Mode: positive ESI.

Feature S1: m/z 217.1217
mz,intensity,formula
147.0807,3,C10H11O+ (loss of C4H6O)
159.0803,3,C11H11O+ (loss of C3H6O)
161.0598,5,C10H9O2+ (loss of C4H8)
161.0962,5,C11H13O+ (loss of C3H4O)
171.0801,3,C12H11O+ (loss of C2H6O)
173.0607,3,C11H9O2+ (loss of C3H8)
174.0676,5,C11H10O2+•
175.0753,3,C11H11O2+ (loss of C3H6)
176.0834,5,C11H12O2+•
176.9719,9,
186.1040,29,C13H14O+•
187.0754,8,C12H11O2+ (loss of C2H6)
187.1090,2,
188.0832,30,C12H12O2+•
189.0910,23,C12H13O2+ (loss of C2H4)
202.0989,42,C13H14O2+•
203.1023,3,
217.1227,100,precursor
Assignment: Composition C14H17O2+; not identified further. It comes off at 628 s.

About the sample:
Instrument: Q-Exactive plus
Material: NIH standard mixture
Dose: concentration level 1
Method: MS1 resolution 17K, TOP8
Run type: standard
Data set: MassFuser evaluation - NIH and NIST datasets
